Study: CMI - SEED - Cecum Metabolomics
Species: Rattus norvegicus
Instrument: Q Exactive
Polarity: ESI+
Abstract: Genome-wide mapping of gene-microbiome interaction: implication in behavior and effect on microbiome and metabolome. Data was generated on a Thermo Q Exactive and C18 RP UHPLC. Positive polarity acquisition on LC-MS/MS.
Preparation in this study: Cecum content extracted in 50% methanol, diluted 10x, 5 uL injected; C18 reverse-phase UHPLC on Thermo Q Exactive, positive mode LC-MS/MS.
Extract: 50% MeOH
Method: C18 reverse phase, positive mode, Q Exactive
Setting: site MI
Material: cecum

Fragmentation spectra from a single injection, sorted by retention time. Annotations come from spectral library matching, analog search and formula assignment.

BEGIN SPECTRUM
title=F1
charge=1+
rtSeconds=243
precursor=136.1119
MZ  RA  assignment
79.0544  245  C6H7+ loss of C3H7N
81.0699  341  C6H9+ loss of C3H5N
91.0541  176  C7H7+ loss of C2H7N
93.0698  281  C7H9+ loss of C2H5N
107.0853  219  C8H11+ loss of CH3N
108.0441  94
109.0647  482
120.0802  65  C8H10N+ loss of CH4
121.0883  646  C8H11N+•
136.1119  9999  C9H14N+ (precursor)
END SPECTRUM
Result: The ion is C9H14N+.

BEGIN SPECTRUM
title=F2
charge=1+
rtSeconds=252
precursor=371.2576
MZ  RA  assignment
95.0855  1848  C7H11+
107.0854  1462  C8H11+
145.1006  1977  C11H13+
147.1170  1659  C11H15+
157.1013  1593  C12H13+
159.1165  2373  C12H15+
211.1485  2095  C16H19+
335.2374  2084  C24H31O+ loss of 2 H2O
353.2473  8822  C24H33O2+ loss of H2O
371.2580  9999  C24H35O3+ (precursor)
END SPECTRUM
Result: The ion is C24H35O3+.

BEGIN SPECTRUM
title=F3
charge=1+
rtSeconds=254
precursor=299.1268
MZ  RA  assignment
107.0489  7060  C7H7O+ (piece *Cc1cccc(O)c1)
133.0645  9999  C9H9O+
134.0678  554
145.0646  653  C10H9O+
149.0595  750  C9H9O2+
235.1113  720  C17H15O+ loss of CH2O2 + H2O
245.0954  771  C18H13O+ loss of 3 H2O
263.1060  1848  C18H15O2+ loss of 2 H2O
281.1163  1265  C18H17O3+ loss of H2O
299.1268  657  C18H19O4+ (precursor)
END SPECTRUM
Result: Level 2: Enterolactone | C18H18O4 | [M+H]+ | O=C1OCC(Cc2cccc(O)c2)C1Cc1cccc(O)c1

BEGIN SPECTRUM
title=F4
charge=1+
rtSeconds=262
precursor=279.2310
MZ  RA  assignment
67.0545  5034  C5H7+
81.0700  6376  C6H9+
93.0699  2164  C7H9+
95.0854  6547  C7H11+
109.1011  4094  C8H13+
121.1011  1936  C9H13+
123.1167  1744  C9H15+
135.1165  2106  C10H15+
261.2208  2507  C18H29O+ loss of H2O
279.2320  9999  C18H31O2+ (precursor)
END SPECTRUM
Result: The ion is C18H31O2+.

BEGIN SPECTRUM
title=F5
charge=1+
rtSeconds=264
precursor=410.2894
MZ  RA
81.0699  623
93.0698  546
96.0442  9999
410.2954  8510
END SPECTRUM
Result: Unassigned.

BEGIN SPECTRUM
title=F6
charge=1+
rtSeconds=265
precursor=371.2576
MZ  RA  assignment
95.0854  2335  C7H11+
133.1011  1197  C10H13+
145.1008  1379  C11H13+
157.1010  1715  C12H13+
159.1167  2180  C12H15+
185.1322  1250  C14H17+
211.1479  1214  C16H19+
335.2359  2085  C24H31O+ loss of 2 H2O
353.2470  7382  C24H33O2+ loss of H2O
371.2576  9999  C24H35O3+ (precursor)
END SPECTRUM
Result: The ion is C24H35O3+. Likely class: Steroids and steroid derivatives.

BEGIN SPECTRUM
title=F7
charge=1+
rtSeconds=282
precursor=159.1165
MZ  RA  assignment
67.0545  256  C5H7+ loss of C7H8
91.0542  240  C7H7+ loss of C5H8
102.0910  268
105.0698  619  C8H9+ loss of C4H6
117.0697  1454  C9H9+ loss of C3H6
117.9593  590
119.0851  269  C9H11+ loss of C3H4
131.0853  1892  C10H11+ loss of C2H4
144.0932  1059  C11H12+•
159.1167  9999  C12H15+ (precursor)
END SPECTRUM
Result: The ion is C12H15+.

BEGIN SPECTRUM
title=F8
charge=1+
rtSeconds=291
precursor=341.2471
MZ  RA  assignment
55.0546  701  C4H7+
81.0701  935  C6H9+
95.0854  859  C7H11+
105.0697  1428  C8H9+
131.0850  1471  C10H11+
133.1001  1776  C10H13+
145.1011  2671  C11H13+
147.1165  1039  C11H15+
159.1176  1136  C12H15+
341.2469  9999  C23H33O2+ (precursor)
END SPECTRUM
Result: The ion is C23H33O2+.
Ranked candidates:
  CC12CCC(O)CC1=CCC1C2CCC2(C)C(c3ccoc3)CCC12 as [M+H]+ (6%)
  C#CC1(OC(C)=O)CCC2C3CCC4CC=CCC4(C)C3CCC21C as [M+H]+ (4%)
  Nor-3k, 7a-COOH, CC(CC(=O)O)C1CCC2C3C(O)CC4CC(=O)CCC4(C)C3CCC12C as [M+H-2H2O]+ (4%)
  C#CC1(O)CCC2(C)C(CCC3C2CCC2(C)C3CCC2(O)C#C)C1 as [M+H]+ (4%)
  something else (82%)
